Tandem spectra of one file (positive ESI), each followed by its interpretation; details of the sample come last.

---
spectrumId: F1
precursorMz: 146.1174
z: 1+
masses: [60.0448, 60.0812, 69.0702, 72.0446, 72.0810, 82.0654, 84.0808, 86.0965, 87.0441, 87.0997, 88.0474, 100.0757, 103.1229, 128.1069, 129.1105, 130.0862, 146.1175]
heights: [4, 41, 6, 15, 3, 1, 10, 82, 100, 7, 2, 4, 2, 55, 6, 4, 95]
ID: The ion is C7H16NO2+. It comes off at 0.3 min.
Annotated peaks: 146.1175 C7H16NO2+ (precursor) | 128.1069 C7H14NO+ (H2O lost) | 87.0441 C4H7O2+ (C3H9N lost) | 86.0965 C5H12N+ (C2H4O2 lost) | 84.0808 C5H10N+ (C2H6O2 lost) | 72.0446 C3H6NO+ (C4H10O lost) | 69.0702 C5H9+ (C2H7NO2 lost) | 60.0812 C3H10N+ (C4H6O2 lost) | 60.0448 C2H6NO+ (C5H10O lost)

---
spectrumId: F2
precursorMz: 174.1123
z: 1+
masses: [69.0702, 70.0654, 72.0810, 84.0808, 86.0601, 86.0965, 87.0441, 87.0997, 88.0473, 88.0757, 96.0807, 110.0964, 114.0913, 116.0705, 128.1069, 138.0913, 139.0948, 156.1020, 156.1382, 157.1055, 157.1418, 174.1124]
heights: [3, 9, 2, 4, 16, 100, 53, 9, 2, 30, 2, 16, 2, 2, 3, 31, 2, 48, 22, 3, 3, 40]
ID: C8H16NO3+; most likely C8H15NO3 as [M+H]+. No structure assigned. It comes off at 0.3 min.
Annotated peaks: 174.1124 C8H16NO3+ (precursor) | 156.1020 C8H14NO2+ (H2O lost) | 138.0913 C8H12NO+ (2 H2O lost) | 110.0964 C7H12N+ (CH2O2 + H2O lost) | 88.0757 C4H10NO+ (C4H6O2 lost) | 87.0441 C4H7O2+ (C4H9NO lost) | 86.0965 C5H12N+ (C3H4O3 lost) | 86.0601 C4H8NO+ (C4H8O2 lost) | 70.0654 C4H8N+ (C4H8O3 lost)

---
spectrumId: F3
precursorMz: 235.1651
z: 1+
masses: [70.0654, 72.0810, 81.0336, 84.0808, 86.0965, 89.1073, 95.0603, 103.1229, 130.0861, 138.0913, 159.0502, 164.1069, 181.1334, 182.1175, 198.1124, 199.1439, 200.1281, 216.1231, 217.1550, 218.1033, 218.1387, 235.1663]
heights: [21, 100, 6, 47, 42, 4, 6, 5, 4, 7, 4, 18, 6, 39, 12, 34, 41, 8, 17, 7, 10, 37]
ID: C10H23N2O4+; most likely C10H22N2O4 as [M+H]+. No structure assigned. It comes off at 0.3 min.
Annotated peaks: 235.1663 C10H23N2O4+ (precursor) | 218.1387 C10H20NO4+ (NH3 lost) | 217.1550 C10H21N2O3+ (H2O lost) | 200.1281 C10H18NO3+ (H2O + NH3 lost) | 199.1439 C10H19N2O2+ (2 H2O lost) | 182.1175 C10H16NO2+ (2 H2O + NH3 lost) | 181.1334 C10H17N2O+ (3 H2O lost) | 164.1069 C10H14NO+ (H9NO3 lost) | 138.0913 C8H12NO+ (C2H11NO3 lost) | 130.0861 C6H12NO2+ (C4H11NO2 lost) | 103.1229 C5H15N2+ (C5H8O4 lost) | 95.0603 C5H7N2+ (C5H16O4 lost) | 89.1073 C4H13N2+ (C6H10O4 lost) | 86.0965 C5H12N+ (C5H11NO4 lost) | 84.0808 C5H10N+ (C5H13NO4 lost) | 81.0336 C5H5O+ (C5H18N2O3 lost) | 72.0810 C4H10N+ (C6H13NO4 lost) | 70.0654 C4H8N+ (C6H15NO4 lost)

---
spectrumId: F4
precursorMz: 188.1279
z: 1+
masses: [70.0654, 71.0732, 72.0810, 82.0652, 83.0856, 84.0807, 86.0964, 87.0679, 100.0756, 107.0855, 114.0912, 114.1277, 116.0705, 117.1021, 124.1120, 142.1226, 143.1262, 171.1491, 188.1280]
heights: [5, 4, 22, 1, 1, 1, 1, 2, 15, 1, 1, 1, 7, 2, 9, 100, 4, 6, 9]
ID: C9H18NO3+; most likely C9H17NO3 as [M+H]+. No structure assigned. Likely class: Carboxylic acids and derivatives. It comes off at 0.3 min.
Chance of each structure for C9H17NO3 [M+H]+: CC(=O)C(C)NC(C(=O)O)C(C)C (in silico) (15%) | CCC(=O)CNC(C(=O)O)C(C)C (in silico) (5%) | other (80%)
Annotated peaks: 188.1280 C9H18NO3+ (precursor) | 142.1226 C8H16NO+ (CH2O2 lost) | 124.1120 C8H14N+ (CH2O2 + H2O lost) | 116.0705 C5H10NO2+ (C4H8O lost) | 100.0756 C5H10NO+ (C4H8O2 lost) | 72.0810 C4H10N+ (C5H8O3 lost) | 70.0654 C4H8N+ (C5H10O3 lost)

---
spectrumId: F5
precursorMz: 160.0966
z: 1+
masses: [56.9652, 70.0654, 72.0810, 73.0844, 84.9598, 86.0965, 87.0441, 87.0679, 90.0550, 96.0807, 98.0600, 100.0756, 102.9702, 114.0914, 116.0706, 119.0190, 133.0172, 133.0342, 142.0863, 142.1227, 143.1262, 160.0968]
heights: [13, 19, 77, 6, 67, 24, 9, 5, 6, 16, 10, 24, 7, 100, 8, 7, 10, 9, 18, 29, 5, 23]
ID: C7H14NO3+; most likely C7H13NO3 as [M+H]+. No structure assigned. It comes off at 0.3 min.
Annotated peaks: 160.0968 C7H14NO3+ (precursor) | 142.0863 C7H12NO2+ (H2O lost) | 116.0706 C5H10NO2+ (C2H4O lost) | 114.0914 C6H12NO+ (CH2O2 lost) | 100.0756 C5H10NO+ (C2H4O2 lost) | 98.0600 C5H8NO+ (C2H6O2 lost) | 96.0807 C6H10N+ (CH2O2 + H2O lost) | 90.0550 C3H8NO2+ (C4H6O lost) | 87.0441 C4H7O2+ (C3H7NO lost) | 86.0965 C5H12N+ (C2H2O3 lost) | 72.0810 C4H10N+ (C3H4O3 lost) | 70.0654 C4H8N+ (C3H6O3 lost)

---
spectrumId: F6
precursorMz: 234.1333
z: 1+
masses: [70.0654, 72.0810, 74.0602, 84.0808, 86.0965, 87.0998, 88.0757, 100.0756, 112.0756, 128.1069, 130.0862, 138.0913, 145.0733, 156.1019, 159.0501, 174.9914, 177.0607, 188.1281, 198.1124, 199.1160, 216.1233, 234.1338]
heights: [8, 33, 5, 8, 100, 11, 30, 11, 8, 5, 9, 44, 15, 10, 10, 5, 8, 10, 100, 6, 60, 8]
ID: C10H20NO5+; most likely C10H19NO5 as [M+H]+. No structure assigned. It comes off at 0.3 min.
Annotated peaks: 234.1338 C10H20NO5+ (precursor) | 216.1233 C10H18NO4+ (H2O lost) | 198.1124 C10H16NO3+ (2 H2O lost) | 188.1281 C9H18NO3+ (CH2O2 lost) | 156.1019 C8H14NO2+ (C2H6O3 lost) | 138.0913 C8H12NO+ (C2H8O4 lost) | 130.0862 C6H12NO2+ (C4H8O3 lost) | 128.1069 C7H14NO+ (C3H6O4 lost) | 112.0756 C6H10NO+ (C4H10O4 lost) | 100.0756 C5H10NO+ (C5H10O4 lost) | 88.0757 C4H10NO+ (C6H10O4 lost) | 86.0965 C5H12N+ (C5H8O5 lost) | 84.0808 C5H10N+ (C5H10O5 lost) | 74.0602 C3H8NO+ (C7H12O4 lost) | 72.0810 C4H10N+ (C6H10O5 lost) | 70.0654 C4H8N+ (C6H12O5 lost)

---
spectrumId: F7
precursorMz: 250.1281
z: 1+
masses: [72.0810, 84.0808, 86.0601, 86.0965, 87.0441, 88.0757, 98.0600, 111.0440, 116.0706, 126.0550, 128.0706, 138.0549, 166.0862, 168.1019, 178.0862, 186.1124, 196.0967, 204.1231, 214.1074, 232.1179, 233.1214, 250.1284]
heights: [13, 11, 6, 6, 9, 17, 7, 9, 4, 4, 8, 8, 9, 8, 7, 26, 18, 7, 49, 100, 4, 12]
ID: The ion is C10H20NO6+. It comes off at 0.3 min.
Annotated peaks: 250.1284 C10H20NO6+ (precursor) | 232.1179 C10H18NO5+ (H2O lost) | 214.1074 C10H16NO4+ (2 H2O lost) | 204.1231 C9H18NO4+ (CH2O2 lost) | 196.0967 C10H14NO3+ (3 H2O lost) | 186.1124 C9H16NO3+ (CH2O2 + H2O lost) | 178.0862 C10H12NO2+ (H8O4 lost) | 168.1019 C9H14NO2+ (CH6O4 lost) | 166.0862 C9H12NO2+ (CH8O4 lost) | 138.0549 C7H8NO2+ (C3H12O4 lost) | 128.0706 C6H10NO2+ (C4H10O4 lost) | 126.0550 C6H8NO2+ (C4H12O4 lost) | 116.0706 C5H10NO2+ (C5H10O4 lost) | 111.0440 C6H7O2+ (C4H13NO4 lost) | 98.0600 C5H8NO+ (C5H12O5 lost) | 88.0757 C4H10NO+ (C6H10O5 lost) | 87.0441 C4H7O2+ (C6H13NO4 lost) | 86.0965 C5H12N+ (C5H8O6 lost) | 86.0601 C4H8NO+ (C6H12O5 lost) | 84.0808 C5H10N+ (C5H10O6 lost) | 72.0810 C4H10N+ (C6H10O6 lost)

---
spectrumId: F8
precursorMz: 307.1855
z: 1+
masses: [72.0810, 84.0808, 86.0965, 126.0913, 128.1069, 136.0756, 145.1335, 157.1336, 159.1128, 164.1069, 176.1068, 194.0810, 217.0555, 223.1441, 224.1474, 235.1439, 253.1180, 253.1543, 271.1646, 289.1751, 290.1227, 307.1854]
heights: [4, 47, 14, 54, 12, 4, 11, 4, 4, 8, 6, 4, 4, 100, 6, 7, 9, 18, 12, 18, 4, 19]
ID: C13H27N2O6+; most likely C13H26N2O6 as [M+H]+. No structure assigned. Likely class: Organooxygen compounds. It comes off at 0.3 min.
Chance of each structure for C13H26N2O6 [M+H]+: CC(=O)NCCCCCNCC(=O)C(O)C(O)C(O)CO (in silico) (18%) | CC(=O)NCCCCCNCC1(O)OC(CO)C(O)C1O (in silico) (3%) | other (79%)
Annotated peaks: 307.1854 C13H27N2O6+ (precursor) | 289.1751 C13H25N2O5+ (H2O lost) | 271.1646 C13H23N2O4+ (2 H2O lost) | 253.1543 C13H21N2O3+ (3 H2O lost) | 235.1439 C13H19N2O2+ (H8O4 lost) | 223.1441 C12H19N2O2+ (CH8O4 lost) | 176.1068 C11H14NO+ (C2H13NO5 lost) | 164.1069 C10H14NO+ (C3H13NO5 lost) | 159.1128 C7H15N2O2+ (C6H12O4 lost) | 157.1336 C8H17N2O+ (C5H10O5 lost) | 145.1335 C7H17N2O+ (C6H10O5 lost) | 128.1069 C7H14NO+ (C6H13NO5 lost) | 126.0913 C7H12NO+ (C6H15NO5 lost) | 86.0965 C5H12N+ | 84.0808 C5H10N+

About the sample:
Source: Homo sapiens
Mass spectrometer: Q Exactive
Study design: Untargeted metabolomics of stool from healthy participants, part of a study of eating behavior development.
Material: stool
Clinical group: healthy
Extract: ethanol-water (9:1)
Method: C18 RP-UHPLC, Q Exactive, positive mode
Project: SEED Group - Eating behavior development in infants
Tags: Metabolomics
MassIVE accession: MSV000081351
